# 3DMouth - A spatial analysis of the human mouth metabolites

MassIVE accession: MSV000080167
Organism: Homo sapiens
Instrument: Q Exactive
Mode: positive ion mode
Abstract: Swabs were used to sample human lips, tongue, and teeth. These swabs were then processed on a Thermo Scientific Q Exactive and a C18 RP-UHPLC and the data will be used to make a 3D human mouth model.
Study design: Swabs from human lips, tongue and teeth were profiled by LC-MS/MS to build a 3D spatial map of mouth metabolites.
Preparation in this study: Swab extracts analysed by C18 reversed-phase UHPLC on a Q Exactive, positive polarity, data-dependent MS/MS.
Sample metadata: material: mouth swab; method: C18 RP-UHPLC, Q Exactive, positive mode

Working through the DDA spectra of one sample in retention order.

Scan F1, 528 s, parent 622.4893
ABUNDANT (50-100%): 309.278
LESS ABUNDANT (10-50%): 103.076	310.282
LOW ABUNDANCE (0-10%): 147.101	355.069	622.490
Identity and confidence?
Ion C33H68NO9+, likely [M+NH4]+ of C33H64O9; structure open. Likely class: Fatty Acyls.
Fragment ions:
- m/z 103.076 C5H11O2+
- m/z 147.101 C7H15O3+
- m/z 309.278 C20H37O2+
- m/z 622.490 precursor
Chance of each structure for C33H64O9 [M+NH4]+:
- CCCCCCCCC=CCCCCCCCC(=O)OCCOCCOCCOCCOCCOCCOCCOC (in silico) (0.17)
- not listed (0.83)

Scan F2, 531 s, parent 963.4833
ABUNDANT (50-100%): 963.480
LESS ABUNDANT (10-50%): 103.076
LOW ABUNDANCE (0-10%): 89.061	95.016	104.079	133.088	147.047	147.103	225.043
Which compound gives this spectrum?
Unassigned.

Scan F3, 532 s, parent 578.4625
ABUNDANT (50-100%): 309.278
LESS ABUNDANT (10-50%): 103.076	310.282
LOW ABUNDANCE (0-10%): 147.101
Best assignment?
Ion C31H64NO8+, likely [M+NH4]+ of C31H60O8; structure open. Likely class: Fatty Acyls.
Fragment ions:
- m/z 103.076 C5H11O2+
- m/z 147.101 C7H15O3+
- m/z 309.278 C20H37O2+
Chance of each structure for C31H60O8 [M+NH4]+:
- CCCCCCCCC=CCCCCCCCC(=O)OCCOCCOCCOCCOCCOCCOC (in silico) (0.17)
- not listed (0.83)

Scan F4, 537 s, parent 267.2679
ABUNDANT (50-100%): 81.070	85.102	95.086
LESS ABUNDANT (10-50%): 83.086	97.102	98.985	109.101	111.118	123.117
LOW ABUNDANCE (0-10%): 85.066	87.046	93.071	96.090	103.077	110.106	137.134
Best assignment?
Ion formula C18H35O+; adduct and structure open. Likely class: Fatty Acyls.
Fragment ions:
- m/z 81.070 C6H9+
- m/z 83.086 C6H11+
- m/z 85.102 C6H13+
- m/z 95.086 C7H11+
- m/z 97.102 C7H13+
- m/z 109.101 C8H13+
- m/z 123.117 C9H15+
Chance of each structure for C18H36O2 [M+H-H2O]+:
- stearic acid, CCCCCCCCCCCCCCCCCC(=O)O (0.10)
- not listed (0.90)

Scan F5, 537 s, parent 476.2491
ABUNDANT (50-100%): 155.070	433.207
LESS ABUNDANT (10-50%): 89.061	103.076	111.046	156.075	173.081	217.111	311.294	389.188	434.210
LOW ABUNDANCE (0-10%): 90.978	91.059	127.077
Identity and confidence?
Unassigned.

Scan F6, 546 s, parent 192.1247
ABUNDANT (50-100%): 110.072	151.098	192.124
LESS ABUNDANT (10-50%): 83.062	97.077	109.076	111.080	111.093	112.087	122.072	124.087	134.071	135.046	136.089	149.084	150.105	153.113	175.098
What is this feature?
Ion formula C9H14N5+; adduct and structure open.
Fragment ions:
- m/z 97.077 C5H9N2+ (C4H5N3 lost)
- m/z 109.076 C6H9N2+ (C3H5N3 lost)
- m/z 110.072 C5H8N3+ (C4H6N2 lost)
- m/z 112.087 C5H10N3+ (C4H4N2 lost)
- m/z 122.072 C6H8N3+ (C3H6N2 lost)
- m/z 124.087 C6H10N3+ (C3H4N2 lost)
- m/z 134.071 C7H8N3+ (C2H6N2 lost)
- m/z 151.098 C7H11N4+ (C2H3N lost)
- m/z 153.113 C7H13N4+ (C2HN lost)
- m/z 175.098 C9H11N4+ (NH3 lost)
- m/z 192.124 precursor

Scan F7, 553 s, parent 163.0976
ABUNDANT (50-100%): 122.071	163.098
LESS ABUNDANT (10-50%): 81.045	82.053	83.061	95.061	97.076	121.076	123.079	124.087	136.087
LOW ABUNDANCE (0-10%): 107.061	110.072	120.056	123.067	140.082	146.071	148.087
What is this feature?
Ion formula C8H11N4+; adduct and structure open.
Fragment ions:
- m/z 81.045 C4H5N2+ (C4H6N2 lost)
- m/z 83.061 C4H7N2+ (C4H4N2 lost)
- m/z 95.061 C5H7N2+ (C3H4N2 lost)
- m/z 97.076 C5H9N2+ (C3H2N2 lost)
- m/z 107.061 C6H7N2+ (C2H4N2 lost)
- m/z 110.072 C5H8N3+ (C3H3N lost)
- m/z 120.056 C6H6N3+ (C2H5N lost)
- m/z 121.076 C7H9N2+ (CH2N2 lost)
- m/z 122.071 C6H8N3+ (C2H3N lost)
- m/z 123.067 C5H7N4+ (C3H4 lost)
- m/z 123.079 C6H9N3+•
- m/z 124.087 C6H10N3+ (C2HN lost)
- m/z 136.087 C7H10N3+ (HCN lost)
- m/z 146.071 C8H8N3+ (NH3 lost)
- m/z 163.098 precursor

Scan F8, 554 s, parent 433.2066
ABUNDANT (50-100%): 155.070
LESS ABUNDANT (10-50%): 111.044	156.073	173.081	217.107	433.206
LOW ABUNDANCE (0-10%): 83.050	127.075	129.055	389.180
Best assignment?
Ion formula C20H33O10+; adduct and structure open. Likely class: Carboxylic acids and derivatives.
Fragment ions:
- m/z 83.050 C5H7O+
- m/z 111.044 C6H7O2+
- m/z 127.075 C7H11O2+
- m/z 129.055 C6H9O3+
- m/z 173.081 C8H13O4+
- m/z 217.107 C10H17O5+
- m/z 389.180 C18H29O9+ (C2H4O lost)
- m/z 433.206 precursor

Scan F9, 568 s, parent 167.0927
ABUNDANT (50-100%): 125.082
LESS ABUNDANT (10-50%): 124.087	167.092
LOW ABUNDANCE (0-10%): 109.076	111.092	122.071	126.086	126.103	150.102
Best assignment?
Ion C7H11N4O+, likely [M+H]+ of C7H10N4O; structure open. Likely class: Organonitrogen compounds.
Fragment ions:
- m/z 109.076 C6H9N2+ (CH2N2O lost)
- m/z 111.092 C6H11N2+ (CN2O lost)
- m/z 122.071 C6H8N3+ (CH3NO lost)
- m/z 124.087 C6H10N3+ (HNCO lost)
- m/z 125.082 C5H9N4+ (C2H2O lost)
- m/z 167.092 precursor
Chance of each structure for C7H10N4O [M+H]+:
- CC(=O)Nc1nc(C)nc(C)n1 (in silico) (0.06)
- CC(=O)Nc1nnc(C)c(C)n1 (in silico) (0.05)
- N-[6-(methylamino)pyrimidin-4-yl]acetamide, CNc1cc(NC(C)=O)ncn1 (0.04)
- not listed (0.85)

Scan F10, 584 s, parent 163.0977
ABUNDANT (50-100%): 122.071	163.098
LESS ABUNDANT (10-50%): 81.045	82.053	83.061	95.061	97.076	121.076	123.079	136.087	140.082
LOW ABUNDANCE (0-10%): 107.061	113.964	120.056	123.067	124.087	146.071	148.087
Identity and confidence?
Ion formula C8H11N4+; adduct and structure open.
Fragment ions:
- m/z 81.045 C4H5N2+ (C4H6N2 lost)
- m/z 83.061 C4H7N2+ (C4H4N2 lost)
- m/z 95.061 C5H7N2+ (C3H4N2 lost)
- m/z 97.076 C5H9N2+ (C3H2N2 lost)
- m/z 107.061 C6H7N2+ (C2H4N2 lost)
- m/z 120.056 C6H6N3+ (C2H5N lost)
- m/z 121.076 C7H9N2+ (CH2N2 lost)
- m/z 122.071 C6H8N3+ (C2H3N lost)
- m/z 123.067 C5H7N4+ (C3H4 lost)
- m/z 123.079 C6H9N3+•
- m/z 124.087 C6H10N3+ (C2HN lost)
- m/z 136.087 C7H10N3+ (HCN lost)
- m/z 146.071 C8H8N3+ (NH3 lost)
- m/z 163.098 precursor

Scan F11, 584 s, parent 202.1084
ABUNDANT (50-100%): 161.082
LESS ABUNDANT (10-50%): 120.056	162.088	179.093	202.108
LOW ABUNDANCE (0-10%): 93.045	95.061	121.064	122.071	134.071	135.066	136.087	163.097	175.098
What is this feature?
Ion formula C10H12N5+; adduct and structure open.
Fragment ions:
- m/z 93.045 C5H5N2+
- m/z 95.061 C5H7N2+
- m/z 120.056 C6H6N3+ (C4H6N2 lost)
- m/z 122.071 C6H8N3+ (C4H4N2 lost)
- m/z 134.071 C7H8N3+ (C3H4N2 lost)
- m/z 135.066 C6H7N4+ (C4H5N lost)
- m/z 136.087 C7H10N3+ (C3H2N2 lost)
- m/z 161.082 C8H9N4+ (C2H3N lost)
- m/z 163.097 C8H11N4+ (C2HN lost)
- m/z 175.098 C9H11N4+ (HCN lost)
- m/z 202.108 precursor

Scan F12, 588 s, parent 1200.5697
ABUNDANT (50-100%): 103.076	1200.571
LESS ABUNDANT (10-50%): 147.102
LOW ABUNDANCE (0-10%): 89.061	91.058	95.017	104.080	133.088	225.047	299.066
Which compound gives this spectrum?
No confident match or formula.

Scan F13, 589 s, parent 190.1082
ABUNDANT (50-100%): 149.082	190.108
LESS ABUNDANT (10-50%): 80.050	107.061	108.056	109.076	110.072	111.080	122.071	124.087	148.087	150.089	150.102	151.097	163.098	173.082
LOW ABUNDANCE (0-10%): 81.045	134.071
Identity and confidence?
Ion formula C9H12N5+; adduct and structure open.
Fragment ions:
- m/z 80.050 C5H6N+
- m/z 81.045 C4H5N2+
- m/z 107.061 C6H7N2+ (C3H5N3 lost)
- m/z 108.056 C5H6N3+ (C4H6N2 lost)
- m/z 109.076 C6H9N2+ (C3H3N3 lost)
- m/z 110.072 C5H8N3+ (C4H4N2 lost)
- m/z 122.071 C6H8N3+ (C3H4N2 lost)
- m/z 124.087 C6H10N3+ (C3H2N2 lost)
- m/z 134.071 C7H8N3+ (C2H4N2 lost)
- m/z 148.087 C8H10N3+ (CH2N2 lost)
- m/z 149.082 C7H9N4+ (C2H3N lost)
- m/z 150.102 C8H12N3+ (CN2 lost)
- m/z 151.097 C7H11N4+ (C2HN lost)
- m/z 163.098 C8H11N4+ (HCN lost)
- m/z 173.082 C9H9N4+ (NH3 lost)
- m/z 190.108 precursor

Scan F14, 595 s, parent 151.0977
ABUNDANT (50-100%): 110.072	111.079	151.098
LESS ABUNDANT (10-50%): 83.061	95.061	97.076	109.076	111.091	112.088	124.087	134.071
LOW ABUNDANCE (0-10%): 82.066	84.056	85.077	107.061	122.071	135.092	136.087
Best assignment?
Ion formula C7H11N4+; adduct and structure open.
Fragment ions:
- m/z 82.066 C5H8N+ (C2H3N3 lost)
- m/z 83.061 C4H7N2+ (C3H4N2 lost)
- m/z 84.056 C3H6N3+ (C4H5N lost)
- m/z 85.077 C4H9N2+ (C3H2N2 lost)
- m/z 95.061 C5H7N2+ (C2H4N2 lost)
- m/z 97.076 C5H9N2+ (C2H2N2 lost)
- m/z 107.061 C6H7N2+ (CH4N2 lost)
- m/z 109.076 C6H9N2+ (CH2N2 lost)
- m/z 110.072 C5H8N3+ (C2H3N lost)
- m/z 111.091 C6H11N2+ (CN2 lost)
- m/z 112.088 C5H10N3+ (C2HN lost)
- m/z 122.071 C6H8N3+ (CH3N lost)
- m/z 124.087 C6H10N3+ (HCN lost)
- m/z 134.071 C7H8N3+ (NH3 lost)
- m/z 151.098 precursor

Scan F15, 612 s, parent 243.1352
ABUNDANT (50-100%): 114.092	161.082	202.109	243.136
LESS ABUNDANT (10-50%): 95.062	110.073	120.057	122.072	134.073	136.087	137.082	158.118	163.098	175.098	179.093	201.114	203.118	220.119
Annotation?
Ion formula C12H15N6+; adduct and structure open. Another ion of the same compound would help confirm this.
Fragment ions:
- m/z 122.072 C6H8N3+
- m/z 136.087 C7H10N3+
- m/z 137.082 C6H9N4+
- m/z 161.082 C8H9N4+ (C4H6N2 lost)
- m/z 163.098 C8H11N4+ (C4H4N2 lost)
- m/z 175.098 C9H11N4+ (C3H4N2 lost)
- m/z 201.114 C11H13N4+ (CH2N2 lost)
- m/z 202.109 C10H12N5+ (C2H3N lost)
- m/z 243.136 precursor

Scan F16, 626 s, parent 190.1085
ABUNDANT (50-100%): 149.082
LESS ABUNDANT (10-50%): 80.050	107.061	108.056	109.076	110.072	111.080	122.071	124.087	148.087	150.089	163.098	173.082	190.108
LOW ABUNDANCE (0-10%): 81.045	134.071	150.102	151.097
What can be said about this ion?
Ion formula C9H12N5+; adduct and structure open.
Fragment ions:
- m/z 80.050 C5H6N+
- m/z 81.045 C4H5N2+
- m/z 107.061 C6H7N2+ (C3H5N3 lost)
- m/z 108.056 C5H6N3+ (C4H6N2 lost)
- m/z 109.076 C6H9N2+ (C3H3N3 lost)
- m/z 110.072 C5H8N3+ (C4H4N2 lost)
- m/z 122.071 C6H8N3+ (C3H4N2 lost)
- m/z 124.087 C6H10N3+ (C3H2N2 lost)
- m/z 134.071 C7H8N3+ (C2H4N2 lost)
- m/z 148.087 C8H10N3+ (CH2N2 lost)
- m/z 149.082 C7H9N4+ (C2H3N lost)
- m/z 150.102 C8H12N3+ (CN2 lost)
- m/z 163.098 C8H11N4+ (HCN lost)
- m/z 173.082 C9H9N4+ (NH3 lost)
- m/z 190.108 precursor

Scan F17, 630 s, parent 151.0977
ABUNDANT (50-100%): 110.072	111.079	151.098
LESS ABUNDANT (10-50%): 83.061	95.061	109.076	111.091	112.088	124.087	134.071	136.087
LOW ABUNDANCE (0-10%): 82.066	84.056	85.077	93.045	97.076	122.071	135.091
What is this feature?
Ion formula C7H11N4+; adduct and structure open.
Fragment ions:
- m/z 82.066 C5H8N+ (C2H3N3 lost)
- m/z 83.061 C4H7N2+ (C3H4N2 lost)
- m/z 84.056 C3H6N3+ (C4H5N lost)
- m/z 85.077 C4H9N2+ (C3H2N2 lost)
- m/z 93.045 C5H5N2+ (C2H6N2 lost)
- m/z 95.061 C5H7N2+ (C2H4N2 lost)
- m/z 97.076 C5H9N2+ (C2H2N2 lost)
- m/z 109.076 C6H9N2+ (CH2N2 lost)
- m/z 110.072 C5H8N3+ (C2H3N lost)
- m/z 111.091 C6H11N2+ (CN2 lost)
- m/z 112.088 C5H10N3+ (C2HN lost)
- m/z 122.071 C6H8N3+ (CH3N lost)
- m/z 124.087 C6H10N3+ (HCN lost)
- m/z 134.071 C7H8N3+ (NH3 lost)
- m/z 151.098 precursor

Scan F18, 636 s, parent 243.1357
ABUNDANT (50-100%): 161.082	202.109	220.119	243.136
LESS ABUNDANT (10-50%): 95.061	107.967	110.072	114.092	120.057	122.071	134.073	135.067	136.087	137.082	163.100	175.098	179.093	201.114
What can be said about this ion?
Ion formula C12H15N6+; adduct and structure open. Another ion of the same compound would help confirm this.
Fragment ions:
- m/z 95.061 C5H7N2+
- m/z 110.072 C5H8N3+
- m/z 122.071 C6H8N3+
- m/z 135.067 C6H7N4+
- m/z 136.087 C7H10N3+
- m/z 137.082 C6H9N4+
- m/z 161.082 C8H9N4+ (C4H6N2 lost)
- m/z 175.098 C9H11N4+ (C3H4N2 lost)
- m/z 201.114 C11H13N4+ (CH2N2 lost)
- m/z 202.109 C10H12N5+ (C2H3N lost)
- m/z 243.136 precursor

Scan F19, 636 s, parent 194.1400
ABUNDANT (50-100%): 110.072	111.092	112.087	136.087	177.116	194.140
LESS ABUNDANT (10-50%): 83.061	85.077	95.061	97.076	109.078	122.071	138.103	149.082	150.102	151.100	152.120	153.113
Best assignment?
Ion formula C9H16N5+; adduct and structure open.
Fragment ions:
- m/z 83.061 C4H7N2+
- m/z 85.077 C4H9N2+
- m/z 95.061 C5H7N2+ (C4H9N3 lost)
- m/z 97.076 C5H9N2+ (C4H7N3 lost)
- m/z 110.072 C5H8N3+ (C4H8N2 lost)
- m/z 111.092 C6H11N2+ (C3H5N3 lost)
- m/z 112.087 C5H10N3+ (C4H6N2 lost)
- m/z 122.071 C6H8N3+ (C3H8N2 lost)
- m/z 136.087 C7H10N3+ (C2H6N2 lost)
- m/z 138.103 C7H12N3+ (C2H4N2 lost)
- m/z 149.082 C7H9N4+ (C2H7N lost)
- m/z 150.102 C8H12N3+ (CH4N2 lost)
- m/z 153.113 C7H13N4+ (C2H3N lost)
- m/z 194.140 precursor

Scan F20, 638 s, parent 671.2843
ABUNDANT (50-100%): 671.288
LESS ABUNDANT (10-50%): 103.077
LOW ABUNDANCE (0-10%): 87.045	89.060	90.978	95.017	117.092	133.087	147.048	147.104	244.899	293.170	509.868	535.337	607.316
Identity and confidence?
Unassigned.
